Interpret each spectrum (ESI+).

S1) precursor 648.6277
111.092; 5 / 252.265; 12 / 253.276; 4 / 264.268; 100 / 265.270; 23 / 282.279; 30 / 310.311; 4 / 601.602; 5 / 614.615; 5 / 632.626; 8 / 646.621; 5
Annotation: ceramide; Cer 18:1;O2/24:1; C42H81NO3; [M+H]+. Double-bond positions are not determined. RT 12.3 min.
Fragment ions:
  m/z 310.311 C20H40NO+
  m/z 282.279 C18H36NO+
  m/z 264.268 C18H34N+

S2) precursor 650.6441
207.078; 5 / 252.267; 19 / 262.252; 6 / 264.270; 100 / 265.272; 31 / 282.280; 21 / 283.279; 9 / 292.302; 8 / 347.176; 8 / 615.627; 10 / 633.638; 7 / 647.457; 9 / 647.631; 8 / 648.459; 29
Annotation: Lipid: Cer 18:1;O2/24:0 (C42H83NO3, [M+H]+). RT 11.0 min.
Fragment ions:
  m/z 282.280 C18H36NO+
  m/z 264.270 C18H34N+
  m/z 262.252 C18H32N+
  m/z 252.267 C17H34N+

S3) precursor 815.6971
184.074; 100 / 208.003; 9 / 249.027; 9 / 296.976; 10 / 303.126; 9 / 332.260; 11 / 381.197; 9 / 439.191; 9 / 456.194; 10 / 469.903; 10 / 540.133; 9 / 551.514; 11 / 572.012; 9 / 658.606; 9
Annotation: Level 3: SM 42:1;O2 | C47H95N2O6P | [M+H]+. RT 6.5 min.
Fragment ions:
  m/z 551.514 C34H67N2O3+
  m/z 332.260 C21H34NO2+
  m/z 184.074 C5H15NO4P+

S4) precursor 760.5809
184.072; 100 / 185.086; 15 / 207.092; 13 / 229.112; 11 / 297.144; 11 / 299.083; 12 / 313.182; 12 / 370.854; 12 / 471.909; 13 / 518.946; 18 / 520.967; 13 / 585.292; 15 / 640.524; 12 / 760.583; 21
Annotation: Level 3: PC 34:1 | C42H82NO8P | [M+H]+. RT 6.2 min.
Fragment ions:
  m/z 760.583 precursor
  m/z 184.072 C9H12O4+•

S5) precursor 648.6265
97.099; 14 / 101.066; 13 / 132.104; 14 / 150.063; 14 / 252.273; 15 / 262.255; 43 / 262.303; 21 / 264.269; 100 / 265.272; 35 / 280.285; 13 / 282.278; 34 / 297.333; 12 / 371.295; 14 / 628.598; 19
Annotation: [M+H]+ of Cer 42:2;O2, C42H81NO3 (rule-based lipid annotation). RT 10.4 min.
Fragment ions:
  m/z 282.278 C18H36NO+
  m/z 264.269 C18H34N+

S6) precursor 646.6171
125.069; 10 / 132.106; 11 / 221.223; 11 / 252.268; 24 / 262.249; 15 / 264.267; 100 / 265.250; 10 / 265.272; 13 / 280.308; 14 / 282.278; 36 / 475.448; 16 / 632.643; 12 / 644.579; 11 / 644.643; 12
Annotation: Head-group and chain ions give ceramide: Cer 18:1;O2/24:2, C42H79NO3, [M+H]+. Double-bond positions are not determined. RT 11.6 min.
Fragment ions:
  m/z 475.448 C32H59O2+
  m/z 282.278 C18H36NO+
  m/z 264.267 C18H34N+
  m/z 252.268 C17H34N+

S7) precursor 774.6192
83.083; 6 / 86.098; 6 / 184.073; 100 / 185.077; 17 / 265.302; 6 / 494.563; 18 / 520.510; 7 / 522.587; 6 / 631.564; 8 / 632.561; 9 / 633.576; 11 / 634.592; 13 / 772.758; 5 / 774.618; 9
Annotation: No annotation. RT 9.7 min.

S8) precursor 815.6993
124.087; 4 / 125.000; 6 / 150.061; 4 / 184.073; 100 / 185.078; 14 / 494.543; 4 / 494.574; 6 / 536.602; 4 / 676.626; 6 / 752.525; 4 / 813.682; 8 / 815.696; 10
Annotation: Fragments are those of a sphingomyelin. Mass fits SM 42:1;O2, C47H95N2O6P, as [M+H]+. RT 12.2 min.
Fragment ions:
  m/z 815.696 precursor
  m/z 184.073 C5H15NO4P+
  m/z 125.000 C2H6O4P+

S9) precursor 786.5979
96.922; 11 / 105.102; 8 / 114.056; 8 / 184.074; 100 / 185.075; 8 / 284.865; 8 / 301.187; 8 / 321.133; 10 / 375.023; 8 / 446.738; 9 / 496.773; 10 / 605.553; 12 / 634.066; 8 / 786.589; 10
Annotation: Fragments are those of a phosphatidylcholine. Mass fits PC 36:2, C44H84NO8P, as [M+H]+. RT 6.8 min.
Fragment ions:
  m/z 184.074 C5H15NO4P+

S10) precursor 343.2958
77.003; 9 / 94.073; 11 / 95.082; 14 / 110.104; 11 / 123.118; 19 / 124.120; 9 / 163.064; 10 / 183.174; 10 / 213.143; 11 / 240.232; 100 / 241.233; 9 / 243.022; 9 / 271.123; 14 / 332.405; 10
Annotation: The ion is C19H39N2O3+. Class: Carboxylic acids and derivatives. RT 5.5 min.
Fragment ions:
  m/z 240.232 C15H30NO+
  m/z 183.174 C12H23O+

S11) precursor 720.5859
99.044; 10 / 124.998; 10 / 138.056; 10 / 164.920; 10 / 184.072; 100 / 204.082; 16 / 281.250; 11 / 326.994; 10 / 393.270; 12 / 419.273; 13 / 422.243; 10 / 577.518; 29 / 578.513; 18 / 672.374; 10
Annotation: [M+H]+ of PC O-32:0, C40H82NO7P (rule-based lipid annotation). RT 7.9 min.
Fragment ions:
  m/z 577.518 C37H69O4+
  m/z 184.072 C9H12O4+•
  m/z 99.044 C5H7O2+

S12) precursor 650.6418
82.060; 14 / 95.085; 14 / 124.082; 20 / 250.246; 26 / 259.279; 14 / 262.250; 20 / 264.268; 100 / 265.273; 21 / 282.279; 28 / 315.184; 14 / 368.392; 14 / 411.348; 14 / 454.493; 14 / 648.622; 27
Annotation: Level 3: Cer 18:1;O2/24:0 | C42H83NO3 | [M+H]+. Double-bond positions are not determined. RT 10.6 min.
Fragment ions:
  m/z 282.279 C18H36NO+
  m/z 264.268 C18H34N+
  m/z 95.085 C7H11+

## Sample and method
Study organism: Pseudomonas aeruginosa group
Instrument: maXis
Sample metadata: setting: pH 7; material: sputum culture in artificial CF medium
Data set: WinCF pH Experiments
